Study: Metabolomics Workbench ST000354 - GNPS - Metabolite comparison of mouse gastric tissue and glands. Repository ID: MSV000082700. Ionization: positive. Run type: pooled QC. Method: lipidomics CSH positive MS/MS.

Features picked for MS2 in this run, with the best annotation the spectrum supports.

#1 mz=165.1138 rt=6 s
big peaks, over 40%: m/z 165.114 [C8H13N4+ (precursor)] 148.087 [C8H10N3+] 124.087 [C6H10N3+] 107.060 [C6H7N2+]
mid-size peaks, 10 to 40%: m/z 149.089
small peaks, up to 10%: m/z 126.079 125.083 123.089 123.078 108.062 84.960 83.059 66.035
ID: Ion formula C8H13N4+; adduct and structure open.

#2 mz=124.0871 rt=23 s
big peaks, over 40%: m/z 83.060 [C4H7N2+] 67.029 [C3H3N2+] 66.034 [C4H4N+] 53.038 [C4H5+]
mid-size peaks, 10 to 40%: m/z 124.087 [C6H10N3+ (precursor)] 109.076 95.060 [C5H7N2+] 77.038 63.021 59.059 57.045 [C2H5N2+] 56.049 [C3H6N+] 55.054 [C4H7+] 54.033 [C3H4N+]
ID: Ion formula C6H10N3+; adduct and structure open.

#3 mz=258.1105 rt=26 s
big peaks, over 40%: m/z 258.110 [C8H21NO6P+ (precursor)] 104.107 [C5H14NO+]
small peaks, up to 10%: m/z 184.072 [C5H15NO4P+] 125.000 [C2H6O4P+] 105.111 86.096 [C5H12N+]
ID: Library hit: Glycero-3-phosphocholine; C8H20NO6P; [M+H]+; C[N+](C)(C)CCOP(=O)([O-])OCC(O)CO.

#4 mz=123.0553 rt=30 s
big peaks, over 40%: m/z 123.055 [C6H7N2O+ (precursor)] 83.061
mid-size peaks, 10 to 40%: m/z 108.081 108.064 107.061 84.054 84.045 [C4H6NO+] 80.050 [C5H6N+]
small peaks, up to 10%: m/z 106.029 [C6H4NO+] 82.067 81.068 81.052 56.048 53.038 [C4H5+]
ID: Ion C6H7N2O+, likely [M+H]+ of C6H6N2O; structure open.
Chance of each structure for C6H6N2O [M+H]+: Nicotinamide, NC(=O)c1cccnc1 0.38; 1H-pyrrolo[1,2-d][1,2,4]oxadiazine, C1=NOCc2cccn21 0.08; 5H-imidazo[2,1-b][1,3]oxazine, C1=COc2nccn2C1 0.07; other 0.47

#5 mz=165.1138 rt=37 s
big peaks, over 40%: m/z 165.113 [C8H13N4+ (precursor)] 148.087 [C8H10N3+] 124.087 [C6H10N3+] 107.060 [C6H7N2+]
mid-size peaks, 10 to 40%: m/z 149.089 125.082 [C5H9N4+]
small peaks, up to 10%: m/z 126.101 126.078 123.090 123.080 108.065 84.959
ID: Ion formula C8H13N4+; adduct and structure open.

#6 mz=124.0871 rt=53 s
big peaks, over 40%: m/z 124.087 [C6H10N3+ (precursor)]
mid-size peaks, 10 to 40%: m/z 83.060 [C4H7N2+]
small peaks, up to 10%: m/z 108.056 [C5H6N3+] 107.059 98.070 [C4H8N3+] 97.077 [C5H9N2+] 85.052 84.067 84.045 67.029 [C3H3N2+] 66.033 [C4H4N+] 59.060 [C2H7N2+] 57.045 [C2H5N2+] 55.052
ID: Ion formula C6H10N3+; adduct and structure open. May be an in-source fragment.

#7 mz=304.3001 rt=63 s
big peaks, over 40%: m/z 91.054 [C7H7+]
mid-size peaks, 10 to 40%: m/z 212.237 [C14H30N+] 58.065 [C3H8N+]
small peaks, up to 10%: m/z 213.240 92.058
ID: Benzododecinium, CCCCCCCCCCCC[N+](C)(C)Cc1ccccc1 or a close isomer (C21H38N, [M]+).
Chance of each structure for C21H38N [M]+: Benzododecinium, CCCCCCCCCCCC[N+](C)(C)Cc1ccccc1 0.95; other 0.05

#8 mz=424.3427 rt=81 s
big peaks, over 40%: m/z 424.342 [C25H46NO4+ (precursor)]
mid-size peaks, 10 to 40%: m/z 85.029 [C4H5O2+]
small peaks, up to 10%: m/z 367.167 365.265 365.242 288.922 263.236 [C18H31O+] 86.032 83.085 [C6H11+] 70.072 69.071 [C5H9+] 60.081 [C3H10N+] 57.034 [C3H5O+] 55.053
ID: Ion formula C25H46NO4+; adduct and structure open.

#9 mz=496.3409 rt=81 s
big peaks, over 40%: m/z 184.073 [C5H15NO4P+]
mid-size peaks, 10 to 40%: m/z 125.000 [C2H6O4P+] 86.096 [C5H12N+]
small peaks, up to 10%: m/z 185.076 60.081
ID: Level 3: LPC 16:0 | C24H50NO7P | [M+H]+. The spectrum gives chain length, not branching or attachment site.

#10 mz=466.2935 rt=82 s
big peaks, over 40%: m/z 466.294 [C22H45NO7P+ (precursor)] 325.273 [C20H37O3+]
mid-size peaks, 10 to 40%: m/z 448.282 [C22H43NO6P+] 327.270 326.278 196.094 184.071 124.999 [C2H6O4P+] 89.060 [C4H9O2+] 85.028 [C4H5O2+] 81.071 [C6H9+] 62.060 [C2H8NO+]
small peaks, up to 10%: m/z 458.720 411.207
ID: Ion formula C22H45NO7P+; adduct and structure open.

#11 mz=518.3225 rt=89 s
big peaks, over 40%: m/z 518.322 [C24H50NNaO7P+ (precursor)]
mid-size peaks, 10 to 40%: m/z 459.248 [C21H41NaO7P+] 184.073 104.107 [C5H14NO+]
small peaks, up to 10%: m/z 460.252 338.847 313.276 146.977 105.107 87.098
ID: Tentative: LPC 16:0 (C24H50NO7P, [M+Na]+).

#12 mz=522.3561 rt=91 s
big peaks, over 40%: m/z 522.355 [C26H53NO7P+ (precursor)] 184.073 [C5H15NO4P+]
small peaks, up to 10%: m/z 504.343 185.078
ID: Ion formula C26H53NO7P+; adduct and structure open. Likely class: Glycerophospholipids.

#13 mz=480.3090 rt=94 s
big peaks, over 40%: m/z 339.289 [C21H39O3+] 72.080 [C4H10N+]
mid-size peaks, 10 to 40%: m/z 273.013 254.143 155.008 135.116 [C10H15+] 133.086 [C6H13O3+] 101.055 97.102 [C7H13+] 85.102 83.085 [C6H11+] 69.070 [C5H9+] 67.053 57.070 [C4H9+]
ID: Lipid: LPE 18:1 (C23H46NO7P, [M+H]+). Double-bond position and branching are not determined.

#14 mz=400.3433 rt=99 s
big peaks, over 40%: m/z 400.342 [C23H46NO4+ (precursor)]
mid-size peaks, 10 to 40%: m/z 85.028 [C4H5O2+]
small peaks, up to 10%: m/z 362.197 342.277 341.268 [C20H37O4+] 240.238 239.233 177.110 140.068 137.136 97.101 [C7H13+] 85.101 [C6H13+] 60.081 [C3H10N+] 57.070 [C4H9+]
ID: Lipid: CAR 16:0 (C23H45NO4, [M+H]+). The spectrum gives chain length, not branching or attachment site.

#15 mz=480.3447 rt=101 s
big peaks, over 40%: m/z 104.107 [C5H14NO+]
mid-size peaks, 10 to 40%: m/z 480.344 [C24H51NO6P+ (precursor)] 184.073 [C5H15NO4P+] 181.026 [C5H10O5P+] 166.062 [C5H13NO3P+] 125.000 [C2H6O4P+] 86.096 [C5H12N+]
small peaks, up to 10%: m/z 240.100 105.109 60.081 [C3H10N+]
ID: Ion formula C24H51NO6P+; adduct and structure open. Likely class: Glycerophospholipids.

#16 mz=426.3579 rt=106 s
big peaks, over 40%: m/z 426.358 [C25H48NO4+ (precursor)]
mid-size peaks, 10 to 40%: m/z 85.029 [C4H5O2+]
small peaks, up to 10%: m/z 386.228 386.208 367.282 324.323 255.160 183.136 157.050 [C7H9O4+] 144.102 [C7H14NO2+] 121.100 [C9H13+] 71.086 [C5H11+] 60.080 [C3H10N+] 57.029
ID: Lipid: CAR 18:1 (C25H47NO4, [M+H]+).

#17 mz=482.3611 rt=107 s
big peaks, over 40%: m/z 104.107 [C5H14NO+]
mid-size peaks, 10 to 40%: m/z 184.073 [C5H15NO4P+] 86.097 [C5H12N+]
small peaks, up to 10%: m/z 124.999 [C2H6O4P+] 105.111 87.098 85.100 [C6H13+]
ID: LPC O-16:0, C24H52NO6P, [M+H]+ (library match).

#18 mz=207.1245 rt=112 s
big peaks, over 40%: m/z 124.087 [C6H10N3+] 107.060 [C6H7N2+] 84.960 83.061 [C4H7N2+]
mid-size peaks, 10 to 40%: m/z 165.114 150.067 148.087 [C8H10N3+] 123.078 [C6H9N3+•] 108.057 [C7H8O+•] 59.060 [C2H7N2+]
small peaks, up to 10%: m/z 163.096 121.075 [C7H9N2+] 80.048 66.034 [C4H4N+]
ID: Ion formula C10H15N4O+; adduct and structure open.

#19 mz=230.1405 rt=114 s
big peaks, over 40%: m/z 213.114 189.113 [C10H13N4+] 148.086 [C8H10N3+] 124.087 [C6H10N3+] 107.060 [C6H7N2+] 66.034 [C4H4N+]
mid-size peaks, 10 to 40%: m/z 230.139 [C12H16N5+ (precursor)] 172.087 [C10H10N3+] 149.087 145.075 [C9H9N2+] 132.072 131.060 [C8H7N2+] 109.076 [C6H9N2+] 82.065 [C5H8N+]
ID: Ion formula C12H16N5+; adduct and structure open.

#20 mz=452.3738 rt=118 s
big peaks, over 40%: m/z 85.029 [C4H5O2+]
mid-size peaks, 10 to 40%: m/z 248.147 186.057 144.106 97.100 [C7H13+] 81.068
small peaks, up to 10%: m/z 411.256 393.235 391.234 223.135 174.101 118.085 94.070 55.053
ID: Ion formula C27H50NO4+; adduct and structure open. Likely class: Fatty Acyls.

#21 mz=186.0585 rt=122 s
big peaks, over 40%: m/z 186.059 [C8H12NO2S+ (precursor)]
mid-size peaks, 10 to 40%: m/z 106.065 [C7H8N+]
small peaks, up to 10%: m/z 173.104 172.056 168.048 [C8H10NOS+] 150.034 107.069 105.948 103.955 94.062 93.057 [C6H7N+•] 60.063 58.066 [C3H8N+] 51.023 [C4H3+]
ID: Ion C8H12NO2S+, likely [M+H]+ of C8H11NO2S; structure open.

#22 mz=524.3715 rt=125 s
big peaks, over 40%: m/z 184.073 [C5H15NO4P+]
mid-size peaks, 10 to 40%: m/z 341.307 [C24H39N+•] 86.096 [C5H12N+]
small peaks, up to 10%: m/z 466.252 354.292 185.076 124.999 104.107 [C5H14NO+] 88.039 [C3H6NO2+] 60.081 [C3H10N+] 58.065 57.070 [C4H9+]
ID: Fragments are those of a lysophosphatidylcholine. Mass fits LPC 18:0, C26H54NO7P, as [M+H]+.

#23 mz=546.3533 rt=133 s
big peaks, over 40%: m/z 487.279 [C23H45NaO7P+] 104.107 [C5H14NO+] 86.096 [C5H12N+]
mid-size peaks, 10 to 40%: m/z 488.283 341.306 [C24H39N+•] 146.983 [C4H4O4P+] 119.085 105.110
small peaks, up to 10%: m/z 489.289 176.991 89.060 79.055 71.085 60.073
ID: Tentative: LPC 18:0 (C26H54NO7P, [M+Na]+).

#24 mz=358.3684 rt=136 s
big peaks, over 40%: m/z 358.369 [C22H48NO2+ (precursor)] 106.086 [C4H12NO2+] 88.075 [C4H10NO+]
mid-size peaks, 10 to 40%: m/z 340.356 [C22H46NO+] 102.091 [C5H12NO+] 91.054 71.085 [C5H11+] 70.065 [C4H8N+] 57.069 [C4H9+]
small peaks, up to 10%: m/z 341.362 107.089 89.078 71.068 62.060 [C2H8NO+]
ID: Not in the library, but it fragments like Lauryldiethanolamine (CCCCCCCCCCCCN(CCO)CCO) offset by +84.0939 = +C6H12. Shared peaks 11, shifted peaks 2. That gives C22H47NO2 ([M+H]+). The link is tentative.

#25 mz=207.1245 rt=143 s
big peaks, over 40%: m/z 207.124 [C10H15N4O+ (precursor)] 165.114 [C8H13N4+]
mid-size peaks, 10 to 40%: m/z 166.114 166.096 [C8H12N3O+] 124.087 [C6H10N3+] 84.959
small peaks, up to 10%: m/z 190.098 151.096 150.068 148.086 [C8H10N3+] 125.985 84.045 59.059
ID: Ion formula C10H15N4O+; adduct and structure open.

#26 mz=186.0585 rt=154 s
big peaks, over 40%: m/z 106.065 [C7H8N+] 93.057 [C6H7N+•]
mid-size peaks, 10 to 40%: m/z 107.069 94.061
small peaks, up to 10%: m/z 172.088 150.037 [C8H8NS+] 131.060 104.049 92.049 [C6H6N+] 77.038 67.042
ID: Ion C8H12NO2S+, likely [M+H]+ of C8H11NO2S; structure open.

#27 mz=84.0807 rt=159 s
big peaks, over 40%: m/z 84.079 70.065 [C4H8N+] 68.049 [C4H6N+]
mid-size peaks, 10 to 40%: m/z 68.024 57.045
small peaks, up to 10%: m/z 67.053
ID: Ion formula C5H10N+; adduct and structure open.

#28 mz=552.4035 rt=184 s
big peaks, over 40%: m/z 184.073 [C5H15NO4P+] 104.107 [C5H14NO+]
mid-size peaks, 10 to 40%: m/z 86.095
small peaks, up to 10%: m/z 552.401 [C28H59NO7P+ (precursor)] 535.394 534.390 [C28H57NO6P+] 471.382 369.335 [C23H45O3+] 185.075 142.937 124.999 [C2H6O4P+] 105.110 60.081 [C3H10N+]
ID: [M+H]+ of LPC 20:0, C28H58NO7P (rule-based lipid annotation).

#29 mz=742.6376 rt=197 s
big peaks, over 40%: m/z 742.637 [C47H84NO5+ (precursor)] 708.603 707.598 [C47H79O4+] 441.338
mid-size peaks, 10 to 40%: m/z 726.614 [C47H82O5+•] 725.609 [C47H81O5+] 709.609 608.569 607.565 [C39H75O4+] 442.342 341.305 [C21H41O3+]
small peaks, up to 10%: m/z 443.343 382.301 342.306
ID: Head-group and chain ions give diacylglycerol: DG 18:0_26:6, C47H80O5, [M+NH4]+.

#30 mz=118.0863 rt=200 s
big peaks, over 40%: m/z 118.086 [C5H12NO2+ (precursor)]
mid-size peaks, 10 to 40%: m/z 59.072 59.049 [C3H7O+]
small peaks, up to 10%: m/z 104.050 94.065 94.040 91.053 77.038 61.064 [C3H9O+] 60.044 [C2H6NO+] 58.066 [C3H8N+]
ID: Ion formula C5H12NO2+; adduct and structure open.
Chance of each structure for C5H12NO2 [M]+: methoxycarbonyl(trimethyl)azanium, COC(=O)[N+](C)(C)C 0.26; C[N+](C)(C)COC=O (in silico) 0.04; other 0.70

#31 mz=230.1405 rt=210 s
big peaks, over 40%: m/z 189.114 [C10H13N4+] 172.086 [C10H10N3+] 148.087 [C8H10N3+] 124.087 [C6H10N3+] 107.060 [C6H7N2+] 66.033 [C4H4N+]
mid-size peaks, 10 to 40%: m/z 213.114 [C12H13N4+] 198.090 [C11H10N4+•] 173.091 149.082 [C7H9N4+] 145.075 [C9H9N2+] 131.059 [C8H7N2+] 104.049 [C7H6N+] 82.066 [C5H8N+]
ID: Best ion formula, uncertain: C12H16N5+.

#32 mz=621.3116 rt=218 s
big peaks, over 40%: m/z 621.312 [C33H51O7P2+ (precursor)] 509.184 [C25H35O7P2+] 279.114 [C15H20O3P+] 223.052 [C11H12O3P+] 57.069 [C4H9+]
mid-size peaks, 10 to 40%: m/z 510.192 [C25H36O7P2+•] 453.121 [C21H27O7P2+] 433.155 [C19H31O7P2+] 377.090 [C15H23O7P2+] 335.176 [C19H28O3P+] 297.126 [C22H17O+] 271.206 [C19H27O+] 215.144 147.116 [C11H15+]
ID: Ion C33H51O7P2+, likely [M+H]+ of C33H50O7P2; structure open. Likely class: Benzene and substituted derivatives.
Chance of each structure for C33H50O7P2 [M+H]+: CC(C)(C)c1ccc(OP2OCC3(CO2)COP(=O)(Oc2ccc(C(C)(C)C)cc2C(C)(C)C)OC3)c(C(C)(C)C)c1 0.30; CC(C)(C)c1ccc(OP2(=O)OCC3(CO2)COP(=O)(c2ccc(C(C)(C)C)cc2C(C)(C)C)OC3)c(C(C)(C)C)c1 (in silico) 0.04; other 0.66

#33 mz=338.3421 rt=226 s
big peaks, over 40%: m/z 297.153 296.150 69.070 [C5H9+] 57.070 [C4H9+]
mid-size peaks, 10 to 40%: m/z 114.092 [C6H12NO+] 100.077 97.102 [C7H13+] 97.065 [C6H9O+] 85.100 [C6H13+] 83.084 81.070 [C6H9+] 72.089 59.061 55.054 [C4H7+]
ID: Ion formula C22H44NO+; adduct and structure open.
